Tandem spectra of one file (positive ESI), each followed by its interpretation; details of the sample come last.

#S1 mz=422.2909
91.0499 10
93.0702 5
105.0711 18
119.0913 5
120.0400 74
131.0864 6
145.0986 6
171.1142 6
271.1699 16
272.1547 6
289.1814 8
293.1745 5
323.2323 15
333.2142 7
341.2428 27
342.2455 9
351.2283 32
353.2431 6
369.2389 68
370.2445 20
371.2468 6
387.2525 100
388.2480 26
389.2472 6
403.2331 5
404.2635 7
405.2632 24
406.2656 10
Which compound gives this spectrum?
Composition C24H40NO5+; not identified further. Likely class: Steroids and steroid derivatives. tR 800 s.
Annotated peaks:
- 93.0702 = C7H9+
- 105.0711 = C8H9+
- 131.0864 = C10H11+
- 171.1142 = C13H15+
- 293.1745 = C17H25O4+ (loss of C7H15NO)
- 323.2323 = C23H31O+ (loss of CH9NO4)
- 341.2428 = C23H33O2+ (loss of CH7NO3)
- 351.2283 = C24H31O2+ (loss of H9NO3)
- 369.2389 = C24H33O3+ (loss of 2 H2O + NH3)
- 387.2525 = C24H35O4+ (loss of H2O + NH3)
- 388.2480 = C23H34NO4+ (loss of CH6O)
- 405.2632 = C24H37O5+ (loss of NH3)

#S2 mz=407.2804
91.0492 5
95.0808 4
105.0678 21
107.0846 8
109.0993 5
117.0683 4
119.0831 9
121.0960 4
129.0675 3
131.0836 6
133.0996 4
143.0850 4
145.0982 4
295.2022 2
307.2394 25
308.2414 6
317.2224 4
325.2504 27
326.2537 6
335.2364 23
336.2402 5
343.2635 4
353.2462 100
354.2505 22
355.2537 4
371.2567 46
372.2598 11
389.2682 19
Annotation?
[M+H]+ of C24H38O5. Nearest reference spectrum 3-alpha-7-beta-12-keto, CC(CCC(=O)O)C1CCC2C3C(O)CC4CC(O)CCC4(C)C3CC(=O)C12C; the fit is partial, so an isomer is as likely. tR 775 s.
Annotated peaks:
- 105.0678 = C8H9+
- 107.0846 = C8H11+
- 109.0993 = C8H13+
- 117.0683 = C9H9+
- 119.0831 = C9H11+
- 131.0836 = C10H11+
- 133.0996 = C10H13+
- 143.0850 = C11H11+
- 295.2022 = C21H27O+ (loss of C3H12O4)
- 307.2394 = C23H31+ (loss of CH8O5)
- 317.2224 = C24H29+ (loss of H10O5)
- 325.2504 = C23H33O+ (loss of CH6O4)
- 335.2364 = C24H31O+ (loss of H8O4)
- 343.2635 = C23H35O2+ (loss of CH2O2 + H2O)
- 353.2462 = C24H33O2+ (loss of 3 H2O)
- 371.2567 = C24H35O3+ (loss of 2 H2O)
- 389.2682 = C24H37O4+ (loss of H2O)

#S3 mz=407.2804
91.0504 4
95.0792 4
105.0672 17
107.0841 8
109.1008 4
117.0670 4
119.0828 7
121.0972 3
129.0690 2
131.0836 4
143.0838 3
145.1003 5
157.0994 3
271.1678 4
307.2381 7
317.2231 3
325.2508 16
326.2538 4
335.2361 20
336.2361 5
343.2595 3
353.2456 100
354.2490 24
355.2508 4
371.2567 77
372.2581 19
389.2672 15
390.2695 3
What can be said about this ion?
Composition C24H39O5+; not identified further. Likely class: Steroids and steroid derivatives. tR 807 s.
Annotated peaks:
- 107.0841 = C8H11+
- 131.0836 = C10H11+
- 145.1003 = C11H13+
- 307.2381 = C23H31+ (loss of CH8O5)
- 325.2508 = C23H33O+ (loss of CH6O4)
- 335.2361 = C24H31O+ (loss of H8O4)
- 353.2456 = C24H33O2+ (loss of 3 H2O)
- 371.2567 = C24H35O3+ (loss of 2 H2O)
- 389.2672 = C24H37O4+ (loss of H2O)

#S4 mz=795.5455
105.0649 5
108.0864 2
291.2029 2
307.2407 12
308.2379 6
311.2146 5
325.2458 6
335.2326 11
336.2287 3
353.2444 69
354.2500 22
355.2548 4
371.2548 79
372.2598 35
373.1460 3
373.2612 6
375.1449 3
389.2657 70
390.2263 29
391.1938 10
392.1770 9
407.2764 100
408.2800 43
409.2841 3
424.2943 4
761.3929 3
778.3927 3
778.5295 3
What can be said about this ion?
Composition C48H75O9+; not identified further. Another ion of the same compound would help confirm this. tR 778 s.
Annotated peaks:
- 307.2407 = C23H31+
- 335.2326 = C24H31O+
- 353.2444 = C24H33O2+
- 371.2548 = C24H35O3+
- 389.2657 = C24H37O4+
- 391.1938 = C18H31O9+
- 407.2764 = C24H39O5+

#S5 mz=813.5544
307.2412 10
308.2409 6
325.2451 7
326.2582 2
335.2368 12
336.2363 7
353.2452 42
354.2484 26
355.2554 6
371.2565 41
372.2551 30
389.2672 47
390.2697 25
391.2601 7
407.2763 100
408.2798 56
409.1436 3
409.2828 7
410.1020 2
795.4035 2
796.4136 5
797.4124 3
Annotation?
Composition C48H77O10+; not identified further. Likely class: Steroids and steroid derivatives. tR 777 s.
Annotated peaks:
- 307.2412 = C23H31+
- 335.2368 = C24H31O+
- 353.2452 = C24H33O2+
- 371.2565 = C24H35O3+
- 389.2672 = C24H37O4+
- 391.2601 = C27H35O2+
- 407.2763 = C24H39O5+

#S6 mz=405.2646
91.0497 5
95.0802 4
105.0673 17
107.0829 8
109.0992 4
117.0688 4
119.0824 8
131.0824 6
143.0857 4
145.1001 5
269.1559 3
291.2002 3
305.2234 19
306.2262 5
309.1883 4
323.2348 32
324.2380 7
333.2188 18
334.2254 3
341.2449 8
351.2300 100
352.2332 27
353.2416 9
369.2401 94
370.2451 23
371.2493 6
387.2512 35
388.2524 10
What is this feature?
3a-7,12-diketo-cholanic-acid, C24H36O5, [M+H]+, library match (level 2). SMILES CC(CCC(=O)O)C1CCC2C3C(=O)CC4CC(O)CCC4(C)C3CC(=O)C12C The spectrum does not separate it from CC(CCC(=O)O)C1CCC2C3C(=O)C(=O)C4CC(O)CCC4(C)C3CCC12C. tR 840 s.
Annotated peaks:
- 305.2234 = C23H29+ (loss of CH8O5)
- 323.2348 = C23H31O+ (loss of CH6O4)
- 333.2188 = C24H29O+ (loss of H8O4)
- 341.2449 = C23H33O2+ (loss of CH2O2 + H2O)
- 351.2300 = C24H31O2+ (loss of 3 H2O)
- 369.2401 = C24H33O3+ (loss of 2 H2O)
- 387.2512 = C24H35O4+ (loss of H2O)

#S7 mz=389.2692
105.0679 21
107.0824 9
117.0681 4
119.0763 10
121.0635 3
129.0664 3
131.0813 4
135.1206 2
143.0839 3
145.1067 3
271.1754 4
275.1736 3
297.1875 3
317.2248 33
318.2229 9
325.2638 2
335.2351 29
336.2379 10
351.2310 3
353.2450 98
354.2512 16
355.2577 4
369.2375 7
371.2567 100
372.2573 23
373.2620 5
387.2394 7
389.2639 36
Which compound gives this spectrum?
Composition C24H37O4+; not identified further. Likely class: Steroids and steroid derivatives. tR 845 s.
Annotated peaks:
- 105.0679 = C8H9+
- 317.2248 = C24H29+ (loss of H8O4)
- 335.2351 = C24H31O+ (loss of 3 H2O)
- 353.2450 = C24H33O2+ (loss of 2 H2O)
- 371.2567 = C24H35O3+ (loss of H2O)
- 389.2639 = C24H37O4+ precursor

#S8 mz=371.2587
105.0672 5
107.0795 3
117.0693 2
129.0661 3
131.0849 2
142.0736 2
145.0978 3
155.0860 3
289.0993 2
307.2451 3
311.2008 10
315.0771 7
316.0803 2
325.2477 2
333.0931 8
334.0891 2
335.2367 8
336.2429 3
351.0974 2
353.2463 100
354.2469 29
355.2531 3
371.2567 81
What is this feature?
Composition C24H35O3+; not identified further. Likely class: Steroids and steroid derivatives. Possibly formed in the source. tR 776 s.
Annotated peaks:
- 311.2008 = C21H27O2+ (loss of C3H8O)
- 335.2367 = C24H31O+ (loss of 2 H2O)
- 353.2463 = C24H33O2+ (loss of H2O)
- 371.2567 = C24H35O3+ precursor

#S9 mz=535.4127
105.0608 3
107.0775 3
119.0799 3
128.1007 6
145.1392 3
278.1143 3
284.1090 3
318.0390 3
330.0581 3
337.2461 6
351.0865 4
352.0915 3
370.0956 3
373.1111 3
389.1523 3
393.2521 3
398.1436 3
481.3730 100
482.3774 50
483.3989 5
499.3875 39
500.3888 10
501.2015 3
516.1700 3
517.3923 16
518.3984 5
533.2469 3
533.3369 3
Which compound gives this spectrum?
Ion C31H55N2O5+, likely [M+H]+ of C31H54N2O5; structure open. Likely class: Steroids and steroid derivatives. tR 791 s.
Ranked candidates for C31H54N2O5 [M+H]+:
- N-acetyl-cadaverine-CA, CC(=O)NCCCCCNC(=O)CCC(C)C1CCC2C3C(O)CC4CC(O)CCC4(C)C3CC(O)C12C (in silico) 10%
- CC(=O)NCCCCCNC(=O)CCC(C)C1CCC2C3C(O)C(O)C4CC(O)CCC4(C)C3CCC12C (in silico) 4%
- not listed 86%
Annotated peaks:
- 337.2461 = C19H33N2O3+ (loss of C12H22O2)
- 481.3730 = C31H49N2O2+ (loss of 3 H2O)
- 482.3774 = C28H52NO5+ (loss of C3H3N)
- 499.3875 = C31H51N2O3+ (loss of 2 H2O)
- 517.3923 = C31H53N2O4+ (loss of H2O)

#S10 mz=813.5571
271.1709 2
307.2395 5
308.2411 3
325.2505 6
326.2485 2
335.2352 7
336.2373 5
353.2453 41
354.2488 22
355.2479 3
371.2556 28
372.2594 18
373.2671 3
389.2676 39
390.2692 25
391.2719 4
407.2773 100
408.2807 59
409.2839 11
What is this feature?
Composition C48H77O10+; not identified further. Likely class: Steroids and steroid derivatives. tR 808 s.
Ranked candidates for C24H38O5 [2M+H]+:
- 3-alpha-7-beta-12-keto, CC(CCC(=O)O)C1CCC2C3C(O)CC4CC(O)CCC4(C)C3CC(=O)C12C 30%
- not listed 70%
Annotated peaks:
- 307.2395 = C23H31+
- 325.2505 = C23H33O+
- 335.2352 = C24H31O+
- 353.2453 = C24H33O2+
- 371.2556 = C24H35O3+
- 389.2676 = C24H37O4+
- 407.2773 = C24H39O5+

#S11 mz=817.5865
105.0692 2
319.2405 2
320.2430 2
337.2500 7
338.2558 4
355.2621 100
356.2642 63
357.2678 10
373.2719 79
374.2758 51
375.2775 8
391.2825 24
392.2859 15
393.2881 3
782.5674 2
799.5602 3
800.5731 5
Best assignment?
Composition C48H81O10+; not identified further. tR 813 s.
Ranked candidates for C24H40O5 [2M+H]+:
- cholic acid, CC(CCC(=O)O)C1CCC2C3C(O)CC4CC(O)CCC4(C)C3CC(O)C12C 30%
- not listed 70%
Annotated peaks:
- 337.2500 = C24H33O+
- 355.2621 = C24H35O2+
- 373.2719 = C24H37O3+
- 391.2825 = C24H39O4+

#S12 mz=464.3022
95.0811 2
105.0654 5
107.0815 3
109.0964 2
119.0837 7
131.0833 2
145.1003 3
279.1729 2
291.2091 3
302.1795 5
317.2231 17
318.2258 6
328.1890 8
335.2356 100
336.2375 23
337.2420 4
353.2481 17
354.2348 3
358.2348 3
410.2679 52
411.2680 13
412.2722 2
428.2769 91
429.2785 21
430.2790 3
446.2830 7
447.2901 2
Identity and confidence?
Composition C26H42NO6+; not identified further. Likely class: Steroids and steroid derivatives. tR 849 s.
Annotated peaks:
- 119.0837 = C9H11+
- 317.2231 = C24H29+ (loss of C2H13NO6)
- 335.2356 = C24H31O+ (loss of C2H11NO5)
- 353.2481 = C24H33O2+ (loss of C2H9NO4)
- 410.2679 = C26H36NO3+ (loss of 3 H2O)
- 411.2680 = C23H39O6+ (loss of C3H3N)
- 428.2769 = C26H38NO4+ (loss of 2 H2O)
- 446.2830 = C26H40NO5+ (loss of H2O)

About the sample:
Sample origin: Streptomyces
Instrument: micrOTOF-Q II
Insecticidal activity class: A
Medium: A1 liquid medium
Material: bacterial culture extract
Method: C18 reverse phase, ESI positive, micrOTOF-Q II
Extract: ethyl acetate
Dataset: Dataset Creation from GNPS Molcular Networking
